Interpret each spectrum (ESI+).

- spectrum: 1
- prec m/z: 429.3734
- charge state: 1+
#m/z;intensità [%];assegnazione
149.0962;8;C10H13O+
163.1119;13;C11H15O+
164.0827;17;C10H12O2+•
165.0910;100;C10H13O2+
166.0942;13;
177.0903;16;C11H13O2+
191.1061;12;C12H15O2+
205.1230;13;C13H17O2+
219.1388;8;C14H19O2+
429.3745;12;precursor
END
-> The ion is C29H49O2+. (p = 0.96). Retention 11.1 min.

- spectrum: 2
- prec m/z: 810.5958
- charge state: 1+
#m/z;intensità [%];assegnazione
146.9818;68;C2H5NaO4P+
184.0730;96;
605.5464;24;C37H74NaO4+
606.5534;10;
627.5339;47;
628.5359;25;
751.5229;53;C41H77NaO8P+ loss of C3H9N
752.5257;32;
808.5754;8;
810.5975;100;precursor
END
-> The ion is C44H86NNaO8P+. Likely class: Glycerophospholipids. (p = 0.95). Retention 11.2 min.

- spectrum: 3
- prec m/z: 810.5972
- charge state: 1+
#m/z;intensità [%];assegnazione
146.9817;76;C2H5NaO4P+
184.0735;100;
605.5499;24;
606.5543;13;
627.5319;41;C39H72NaO4+
628.5347;20;
751.5234;51;C41H77NaO8P+ loss of C3H9N
752.5292;24;
808.5770;11;
810.5952;98;precursor
END
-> The ion is C44H86NNaO8P+. Likely class: Glycerophospholipids. (p = 0.95). Retention 11.2 min.

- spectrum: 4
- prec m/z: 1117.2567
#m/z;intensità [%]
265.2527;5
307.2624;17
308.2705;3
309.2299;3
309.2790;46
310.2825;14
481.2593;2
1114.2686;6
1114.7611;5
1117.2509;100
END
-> Unknown. Retention 11.3 min.

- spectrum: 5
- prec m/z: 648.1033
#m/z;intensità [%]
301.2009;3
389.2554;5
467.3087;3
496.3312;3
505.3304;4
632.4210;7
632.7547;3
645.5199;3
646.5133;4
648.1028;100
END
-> No confident match or formula. Retention 11.5 min.

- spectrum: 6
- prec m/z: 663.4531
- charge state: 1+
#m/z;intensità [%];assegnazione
439.2034;24;C26H32O4P+
440.2080;8;
495.2658;100;C30H40O4P+
496.2696;28;
497.2715;6;
551.3287;68;C34H48O4P+
552.3324;24;
607.3903;45;C38H56O4P+ loss of C4H8
608.3914;19;
663.4510;17;precursor
END
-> Tris(2,4-di-tert-butylphenyl)phosphate, C42H63O4P, [M+H]+, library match (level 2). SMILES CC(C)(C)c1ccc(OP(=O)(Oc2ccc(C(C)(C)C)cc2C(C)(C)C)Oc2ccc(C(C)(C)C)cc2C(C)(C)C)c(C(C)(C)C)c1. Retention 11.8 min.

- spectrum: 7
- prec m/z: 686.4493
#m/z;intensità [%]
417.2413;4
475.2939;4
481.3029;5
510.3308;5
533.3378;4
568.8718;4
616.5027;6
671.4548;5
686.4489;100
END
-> Not annotated. Retention 11.9 min.

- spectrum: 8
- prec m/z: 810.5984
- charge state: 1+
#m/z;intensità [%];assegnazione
146.9817;81;C2H5NaO4P+
184.0732;12;
605.5508;29;
606.5543;14;
627.5311;47;C39H72NaO4+
628.5370;22;
751.5236;60;C41H77NaO8P+ loss of C3H9N
752.5279;24;
753.5352;7;
810.5953;100;precursor
END
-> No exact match. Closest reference: PC 34:1 ([M+Na]+ 782.5670), shifted by +28.0313 (+C2H4). Likely C44H86NO8P, observed as [M+Na]+. Suggests C2H4 more (chain two carbons longer, or two methyls). The scaffold is a hypothesis. Retention 12.1 min.

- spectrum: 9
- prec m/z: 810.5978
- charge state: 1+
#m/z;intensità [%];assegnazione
86.0982;8;
146.9811;83;C2H5NaO4P+
184.0741;6;
605.5504;26;
606.5510;11;
627.5322;40;C39H72NaO4+
628.5355;21;
751.5223;52;
752.5261;26;
810.5964;100;precursor
END
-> The ion is C44H86NNaO8P+. (p = 0.94). Retention 12.2 min.

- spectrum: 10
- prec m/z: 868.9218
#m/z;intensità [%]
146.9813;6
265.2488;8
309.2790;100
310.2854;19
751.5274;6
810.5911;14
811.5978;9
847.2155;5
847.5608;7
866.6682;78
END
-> No confident match or formula. Retention 12.3 min.

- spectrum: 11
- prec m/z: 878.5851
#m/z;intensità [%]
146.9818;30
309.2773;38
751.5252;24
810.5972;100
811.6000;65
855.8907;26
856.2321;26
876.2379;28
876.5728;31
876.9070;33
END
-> No confident match or formula. Retention 12.4 min.

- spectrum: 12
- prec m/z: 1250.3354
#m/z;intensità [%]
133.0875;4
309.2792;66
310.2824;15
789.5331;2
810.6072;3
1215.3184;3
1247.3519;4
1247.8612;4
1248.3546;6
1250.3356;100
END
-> Unknown. Retention 12.5 min.

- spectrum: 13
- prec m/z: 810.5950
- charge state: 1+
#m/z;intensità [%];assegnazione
86.0968;8;C5H12N+
146.9810;90;C2H5NaO4P+
184.0730;9;
605.5494;26;
606.5541;16;
627.5325;51;C39H72NaO4+
628.5358;24;
751.5230;50;C41H77NaO8P+ loss of C3H9N
752.5274;34;
810.5956;100;precursor
END
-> The ion is C44H86NNaO8P+. Likely class: Glycerophospholipids. (p = 0.94). Retention 12.8 min.

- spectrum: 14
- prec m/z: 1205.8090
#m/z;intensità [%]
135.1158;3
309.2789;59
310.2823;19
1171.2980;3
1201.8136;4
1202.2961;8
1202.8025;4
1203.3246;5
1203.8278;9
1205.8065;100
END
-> No confident match or formula. Retention 12.8 min.

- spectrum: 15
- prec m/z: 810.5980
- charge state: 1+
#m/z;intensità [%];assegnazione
146.9816;73;C2H5NaO4P+
184.0741;12;
605.5507;25;
606.5546;12;
627.5320;43;C39H72NaO4+
628.5363;22;
751.5240;56;C41H77NaO8P+ loss of C3H9N
752.5275;27;
753.5298;7;
810.5963;100;precursor
END
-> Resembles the [M+Na]+ spectrum of PC 34:1 (m/z 782.5670); the precursor differs by +C2H4. That gives C44H86NO8P ([M+Na]+). Most simply C2H4 more (chain two carbons longer, or two methyls), position undetermined. The scaffold is a hypothesis. Retention 13.1 min.

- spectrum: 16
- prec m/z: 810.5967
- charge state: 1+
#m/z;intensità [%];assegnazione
146.9814;63;C2H5NaO4P+
184.0728;10;
605.5484;23;
606.5512;11;
627.5310;48;C39H72NaO4+
628.5341;19;
751.5223;55;
752.5265;27;
753.5289;6;
810.5964;100;precursor
END
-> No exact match. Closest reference: PC 34:1 ([M+Na]+ 782.5670), shifted by +28.0313 (+C2H4). So [M+Na]+ of C44H86NO8P. Probably C2H4 more (chain two carbons longer, or two methyls); the site is not known. Treat the relationship as a lead only. Retention 13.1 min.

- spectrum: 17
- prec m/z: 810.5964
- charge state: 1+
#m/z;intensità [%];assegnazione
146.9816;64;C2H5NaO4P+
184.0734;19;
605.5505;25;
606.5554;11;
627.5321;44;C39H72NaO4+
628.5355;20;
751.5246;55;C41H77NaO8P+ loss of C3H9N
752.5283;27;
753.5296;6;
810.5979;100;precursor
END
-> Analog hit: PC 34:1 | [M+Na]+ | delta +28.0313 | +C2H4. So [M+Na]+ of C44H86NO8P. Likely change: C2H4 more (chain two carbons longer, or two methyls). The formula is firmer than the structure. Retention 13.1 min.

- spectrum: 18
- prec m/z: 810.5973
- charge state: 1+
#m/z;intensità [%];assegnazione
146.9813;69;C2H5NaO4P+
184.0735;9;
605.5499;28;
606.5530;13;
627.5318;47;C39H72NaO4+
628.5345;22;
751.5234;56;C41H77NaO8P+ loss of C3H9N
752.5266;27;
753.5293;7;
810.5966;100;precursor
END
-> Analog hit: PC 34:1 | [M+Na]+ | delta +28.0313 | +C2H4. Likely C44H86NO8P, observed as [M+Na]+. Likely change: C2H4 more (chain two carbons longer, or two methyls). Treat the relationship as a lead only. Retention 13.2 min.

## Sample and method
Source given for the study: food metagenome
Mass spectrometer: maXis
Material: food
Method: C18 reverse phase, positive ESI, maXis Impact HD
Extract: ethanol-water
Dataset: GFOP - Food - Plate1-26;28
